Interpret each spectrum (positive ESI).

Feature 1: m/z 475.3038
(71.0854,100.0) = C5H11+
(331.2257,84.6) = C21H31O3+
(127.0750,50.4) = C7H11O2+
(213.1268,31.7) = C15H17O+
(231.1373,30.9) = C15H19O2+
(123.0801,22.2) = C8H11O+
(243.1372,21.9) = C16H19O2+
(81.0697,21.0) = C6H9+
(313.2151,16.6) = C21H29O2+
(187.0749,16.5) = C12H11O2+
-> Ion formula C28H43O6+; adduct and structure open. Estimated probability 0.96. tR 343 s.

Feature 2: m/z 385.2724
(107.0852,100.0) = C8H11+
(95.0853,96.7) = C7H11+
(81.0697,89.3) = C6H9+
(121.1008,79.0)
(93.0697,73.5) = C7H9+
(109.1009,69.7) = C8H13+
(385.2736,68.8) = C25H37O3+ precursor
(135.1165,61.4) = C10H15+
(119.0852,58.7) = C9H11+
(367.2617,55.0) = C25H35O2+ (loss of H2O)
-> Ion formula C25H37O3+; adduct and structure open. Estimated probability 1.00. tR 345 s.

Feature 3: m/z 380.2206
(380.2206,100.0) = C24H30NO3+ precursor
(237.1631,30.2) = C18H21+
(336.1946,23.6) = C22H26NO2+ (loss of C2H4O)
(152.0702,22.4) = C8H10NO2+
(211.1475,17.5) = C16H19+
(170.0806,17.1) = C8H12NO3+
(98.0234,16.4) = C4H4NO2+
(225.1631,15.9) = C17H21+
(279.1736,15.1) = C20H23O+
(305.1526,13.2) = C21H21O2+ (loss of C3H9NO)
-> Ion formula C24H30NO3+; adduct and structure open. Estimated probability 0.97. tR 346 s.

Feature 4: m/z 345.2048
(345.2046,100.0) = C21H29O4+ precursor
(327.1942,94.4) = C21H27O3+ (loss of H2O)
(147.1163,80.1) = C11H15+
(145.1007,78.5) = C11H13+
(123.0437,73.8) = C7H7O2+
(187.1477,57.9) = C14H19+
(95.0489,54.1) = C6H7O+
(141.0542,52.4) = C7H9O3+
(159.1163,45.5) = C12H15+
(287.1633,44.5) = C18H23O3+ (loss of C3H6O)
-> Ion formula C21H29O4+; adduct and structure open. Estimated probability 1.00. tR 346 s.

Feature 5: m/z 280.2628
(280.2625,100.0) = C18H34NO+ precursor
(81.0696,12.5) = C6H9+
(95.0852,12.3) = C7H11+
(67.0541,10.1) = C5H7+
(250.2521,8.2) = C17H32N+ (loss of CH2O)
(69.0697,7.2) = C5H9+
(262.2520,5.5) = C18H32N+ (loss of H2O)
(109.1008,5.4) = C8H13+
(93.0696,5.3) = C7H9+
(83.0852,5.3) = C6H11+
-> Ion formula C18H34NO+; adduct and structure open. Estimated probability 0.99. tR 349 s.

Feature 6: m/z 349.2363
(109.1009,100.0) = C8H13+
(313.2151,73.9) = C21H29O2+ (loss of 2 H2O)
(349.2359,70.1) = C21H33O4+ precursor
(123.0437,59.6) = C7H7O2+
(141.0542,59.6) = C7H9O3+
(331.2255,56.5) = C21H31O3+ (loss of H2O)
(191.1789,50.9) = C14H23+
(95.0489,50.4) = C6H7O+
(81.0697,45.1) = C6H9+
(95.0853,44.4) = C7H11+
-> Likely formula C21H32O4 ([M+H]+, ion C21H33O4+). Likely class: Prenol lipids. Estimated probability 0.94. tR 350 s.

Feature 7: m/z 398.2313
(370.2363,100.0) = C23H32NO3+ (loss of CO)
(210.1119,80.1) = C11H16NO3+
(398.2312,47.4) = C24H32NO4+ precursor
(166.0858,35.8) = C9H12NO2+
(304.1533,28.1) = C17H22NO4+ (loss of C7H10)
(227.1786,23.1) = C17H23+
(326.2098,23.1) = C21H28NO2+ (loss of C3H4O2)
(84.0441,18.9) = C4H6NO+
(135.0437,17.8) = C8H7O2+
(336.1945,16.1) = C22H26NO2+ (loss of C2H6O2)
-> Likely formula C24H31NO4 ([M+H]+, ion C24H32NO4+). Estimated probability 0.95. tR 350 s.
Ranked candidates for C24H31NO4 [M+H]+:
Altercrasin E, CC=CC1C=C2C=CC3CC(C)CCC3C2(C)C(=O)C12C(=O)NC(C(C)O)C2=O 0.10
CC=CC=CC1C=CC2CC(C)C=CC2C1(C)C(O)=C1C(=O)NC(C(C)O)C1=O (in silico) 0.10
not listed 0.80

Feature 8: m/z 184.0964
(184.0963,100.0) = C9H14NO3+ precursor
(139.0750,41.7) = C8H11O2+ (loss of CH3NO)
(125.0594,29.6) = C7H9O2+ (loss of C2H5NO)
(167.0698,24.5) = C9H11O3+ (loss of NH3)
(166.0856,11.2) = C9H12NO2+ (loss of H2O)
(141.0542,7.1) = C7H9O3+ (loss of C2H5N)
(157.0856,6.0) = C8H13O3+ (loss of HCN)
(121.0645,4.1) = C8H9O+ (loss of CH5NO2)
(97.0645,3.9) = C6H9O+ (loss of C3H5NO2)
(142.0489,3.7) = C6H8NO3+ (loss of C3H6)
-> Likely formula C9H13NO3 ([M+H]+, ion C9H14NO3+). Estimated probability 0.92. tR 353 s.
Ranked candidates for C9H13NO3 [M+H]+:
3-Aipta, CC(=O)C1=C(O)C(C(C)C)NC1=O 0.15
not listed 0.85

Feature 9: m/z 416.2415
(271.2048,100.0) = C19H27O+
(398.2308,96.3) = C24H32NO4+ (loss of H2O)
(119.0852,93.5) = C9H11+
(120.0652,91.7) = C4H10NO3+
(416.2408,51.4) = C24H34NO5+ precursor
(135.0437,51.3) = C8H7O2+
(297.1840,48.9) = C20H25O2+
(102.0547,48.6) = C4H8NO2+
(251.1787,48.4) = C19H23+
(370.2362,46.6) = C23H32NO3+ (loss of CH2O2)
-> Likely formula C24H33NO5 ([M+H]+, ion C24H34NO5+). Estimated probability 0.78. tR 355 s.

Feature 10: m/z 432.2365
(120.0652,100.0) = C4H10NO3+
(271.2049,57.0) = C19H27O+
(313.1789,52.7) = C20H25O3+
(119.0852,52.6) = C9H11+
(414.2267,34.8) = C24H32NO5+ (loss of H2O)
(413.3027,30.6)
(164.0701,29.1) = C9H10NO2+
(74.0599,28.6) = C3H8NO+
(253.1943,28.4) = C19H25+
(161.1320,24.7) = C12H17+
-> Likely formula C24H33NO6 ([M+H]+, ion C24H34NO6+). Estimated probability 0.78. tR 355 s.

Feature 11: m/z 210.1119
(154.0494,100.0) = C7H8NO3+ (loss of C4H8)
(112.0390,21.5) = C5H6NO2+ (loss of C6H10O)
(210.1120,11.7) = C11H16NO3+ precursor
(168.0649,11.6) = C8H10NO3+ (loss of C3H6)
(135.0437,9.7) = C8H7O2+ (loss of C3H9NO)
(84.0442,9.2) = C4H6NO+
(166.0858,6.5) = C9H12NO2+ (loss of C2H4O)
(150.0544,5.0) = C8H8NO2+ (loss of C3H8O)
(109.0645,5.0) = C7H9O+
(192.1013,4.8) = C11H14NO2+ (loss of H2O)
-> Ion formula C11H16NO3+; adduct and structure open. Estimated probability 1.00. tR 357 s.

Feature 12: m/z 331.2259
(109.1009,100.0) = C8H13+
(313.2158,51.0) = C21H29O2+ (loss of H2O)
(331.2257,50.5) = C21H31O3+ precursor
(141.0542,45.2) = C7H9O3+
(95.0489,42.2) = C6H7O+
(123.0437,40.2) = C7H7O2+
(191.1789,38.6) = C14H23+
(135.1165,37.0) = C10H15+
(121.1009,31.8)
(295.2048,31.0) = C21H27O+ (loss of 2 H2O)
-> Ion formula C21H31O3+; adduct and structure open. Estimated probability 1.00. tR 358 s.

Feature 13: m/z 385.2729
(367.2618,100.0) = C25H35O2+ (loss of H2O)
(95.0853,78.6) = C7H11+
(81.0697,77.7) = C6H9+
(385.2746,67.4) = C25H37O3+ precursor
(107.0853,64.9) = C8H11+
(109.1009,57.9) = C8H13+
(164.0701,57.7)
(177.0518,55.0)
(121.1009,54.7)
(226.1067,50.7)
-> Ion formula C25H37O3+; adduct and structure open. Estimated probability 1.00. tR 358 s.

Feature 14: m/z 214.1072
(172.0964,100.0) = C8H14NO3+ (loss of C2H2O)
(214.1073,25.0) = C10H16NO4+ precursor
(157.1008,14.2)
(57.0700,11.9) = C4H9+
(196.0965,10.6) = C10H14NO3+ (loss of H2O)
(196.1328,10.3)
(171.1164,8.6)
(140.0339,7.5) = C6H6NO3+ (loss of C4H10O)
(85.0646,7.0) = C5H9O+
(86.0962,6.9) = C5H12N+
-> Ion formula C10H16NO4+; adduct and structure open. Possibly formed in the source. Estimated probability 0.99. tR 358 s.

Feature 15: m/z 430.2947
(214.1068,100.0) = C10H16NO4+
(412.2840,78.8) = C26H38NO3+ (loss of H2O)
(170.1171,29.0) = C9H16NO2+
(271.2049,25.6)
(182.1171,24.1) = C10H16NO2+
(161.1321,19.3) = C12H17+
(413.2953,18.5)
(411.2879,17.2)
(394.2733,16.2) = C26H36NO2+ (loss of 2 H2O)
(144.0651,14.6)
-> Level 3: C26H39NO4 | [M+H]+ | CCC(C)c1c(O)c(C(=O)C2C3C(C)CC(C)CC3C=CC2C2(C)OC2C)c(O)n1C or isomer. tR 359 s.

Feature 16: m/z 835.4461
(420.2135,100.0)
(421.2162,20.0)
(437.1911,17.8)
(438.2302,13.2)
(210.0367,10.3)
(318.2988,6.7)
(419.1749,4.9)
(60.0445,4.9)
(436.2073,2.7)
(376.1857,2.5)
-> No annotation. tR 359 s.

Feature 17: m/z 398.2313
(210.1119,100.0) = C11H16NO3+
(370.2365,77.6) = C23H32NO3+ (loss of CO)
(398.2312,71.8) = C24H32NO4+ precursor
(229.1945,52.0) = C17H25+
(188.0548,43.0)
(105.0696,38.2) = C8H9+
(161.1320,38.1) = C12H17+
(227.1788,37.7) = C17H23+
(84.0442,34.8) = C4H6NO+
(152.0338,34.2) = C7H6NO3+
-> Likely formula C24H31NO4 ([M+H]+, ion C24H32NO4+). Estimated probability 0.95. tR 361 s.
Ranked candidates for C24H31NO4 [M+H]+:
Altercrasin E, CC=CC1C=C2C=CC3CC(C)CCC3C2(C)C(=O)C12C(=O)NC(C(C)O)C2=O 0.10
CC=CC=CC1C=CC2CC(C)C=CC2C1(C)C(O)=C1C(=O)NC(C(C)O)C1=O (in silico) 0.10
not listed 0.80

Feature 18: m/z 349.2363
(109.1009,100.0) = C8H13+
(331.2256,70.4) = C21H31O3+ (loss of H2O)
(141.0542,55.7) = C7H9O3+
(95.0853,51.7) = C7H11+
(123.0437,50.8) = C7H7O2+
(69.0698,49.7) = C5H9+
(81.0697,47.0) = C6H9+
(313.2151,44.1) = C21H29O2+ (loss of 2 H2O)
(95.0489,39.8) = C6H7O+
(349.2358,39.6) = C21H33O4+ precursor
-> Ion formula C21H33O4+; adduct and structure open. Estimated probability 1.00. tR 361 s.

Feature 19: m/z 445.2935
(409.2722,100.0) = C27H37O3+ (loss of 2 H2O)
(445.2930,38.8) = C27H41O5+ precursor
(313.2151,23.6) = C21H29O2+
(427.2821,21.0) = C27H39O4+ (loss of H2O)
(410.2755,16.7)
(391.2617,14.9) = C27H35O2+ (loss of 3 H2O)
(341.2098,7.0) = C22H29O3+
(219.1737,5.6) = C15H23O+
(295.2046,5.3) = C21H27O+
(123.0800,3.7)
-> Ion formula C27H41O5+; adduct and structure open. Estimated probability 1.00. tR 361 s.

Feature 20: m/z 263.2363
(263.2361,100.0) = C18H31O+ precursor
(95.0852,89.2) = C7H11+
(81.0696,86.9) = C6H9+
(109.1009,61.7) = C8H13+
(67.0541,54.4) = C5H7+
(245.2256,50.6) = C18H29+ (loss of H2O)
(123.1164,32.0) = C9H15+
(121.1008,24.7)
(133.1008,19.6) = C10H13+
(93.0696,18.2) = C7H9+
-> Ion formula C18H31O+; adduct and structure open. Likely class: Fatty Acyls. Estimated probability 1.00. tR 361 s.

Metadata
Organism or sample type: Alternaria
Acquired on: Q Exactive
Material: fungal culture extract
Method: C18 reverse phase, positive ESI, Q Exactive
Time: 3 weeks
Extract: ethyl acetate
Study: Chemical and Genetic Fungal Diversity
